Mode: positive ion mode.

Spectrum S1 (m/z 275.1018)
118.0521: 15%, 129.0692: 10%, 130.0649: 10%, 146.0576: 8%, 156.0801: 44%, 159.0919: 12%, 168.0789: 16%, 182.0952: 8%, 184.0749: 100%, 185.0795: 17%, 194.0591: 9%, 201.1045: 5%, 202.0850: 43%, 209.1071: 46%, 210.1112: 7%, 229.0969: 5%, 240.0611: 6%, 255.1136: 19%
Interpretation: Formula C14H14N2O4 ([M+H]+), rings plus double bonds: 9. No structure assigned. Retention time: 3.1 min.
Peak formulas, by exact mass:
  118.0521 C7H6N2+•
  129.0692 C10H9+
  130.0649 C9H8N+
  156.0801 C11H10N+
  159.0919 C10H11N2+
  168.0789 C12H10N+
  182.0952 C13H12N+
  184.0749 C12H10NO+
  194.0591 C13H8NO+
  202.0850 C12H12NO2+
  229.0969 C13H13N2O2+

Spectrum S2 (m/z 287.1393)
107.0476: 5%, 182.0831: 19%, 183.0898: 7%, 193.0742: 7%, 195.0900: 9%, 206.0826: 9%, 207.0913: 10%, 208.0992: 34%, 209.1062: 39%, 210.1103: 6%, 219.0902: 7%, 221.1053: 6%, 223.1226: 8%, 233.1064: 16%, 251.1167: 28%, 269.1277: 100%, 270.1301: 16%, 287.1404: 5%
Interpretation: Likely formula C16H18N2O3 ([M+H]+, ion C16H19N2O3+). Retention time: 3.1 min.
Peak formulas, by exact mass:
  107.0476 C7H7O+
  182.0831 C12H10N2+•
  183.0898 C12H11N2+
  193.0742 C13H9N2+
  195.0900 C13H11N2+
  207.0913 C14H11N2+
  208.0992 C14H12N2+•
  209.1062 C14H13N2+
  219.0902 C15H11N2+
  221.1053 C15H13N2+
  223.1226 C15H15N2+
  233.1064 C16H13N2+
  251.1167 C16H15N2O+
  269.1277 C16H17N2O2+
  287.1404 C16H19N2O3+ precursor
Chance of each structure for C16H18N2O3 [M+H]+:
  5-(9H-pyrido[3,4-b]indol-1-yl)pentane-1,2,5-triol, OCC(O)CCC(O)c1nccc2c1[nH]c1ccccc12 (in silico) (7%)
  CC(C(O)CO)C(O)c1nccc2c1[nH]c1ccccc12 (in silico) (5%)
  OCC(O)C(O)CCc1nccc2c1[nH]c1ccccc12 (in silico) (3%)
  something else (85%)

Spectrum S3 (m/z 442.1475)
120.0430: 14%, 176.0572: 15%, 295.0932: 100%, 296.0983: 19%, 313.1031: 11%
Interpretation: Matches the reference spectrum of folic acid. Formula C19H19N7O6, ion [M+H]+, structure Nc1nc(=O)c2nc(CNc3ccc(C(=O)NC(CCC(=O)O)C(=O)O)cc3)cnc2[nH]1. Retention time: 2.8 min.
Peak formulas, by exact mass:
  120.0430 C7H6NO+
  176.0572 C9H8N2O2+•
  313.1031 C14H13N6O3+

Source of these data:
Source given for the study: food metagenome
MS platform: maXis
Study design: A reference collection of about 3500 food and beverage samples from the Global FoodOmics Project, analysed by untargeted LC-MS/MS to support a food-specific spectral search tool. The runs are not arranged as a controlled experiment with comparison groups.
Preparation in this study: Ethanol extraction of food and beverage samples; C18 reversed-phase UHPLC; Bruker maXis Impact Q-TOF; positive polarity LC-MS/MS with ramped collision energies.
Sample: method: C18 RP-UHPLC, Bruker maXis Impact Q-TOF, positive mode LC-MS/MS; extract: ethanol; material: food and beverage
Project: Global Foodomics dataset 3500
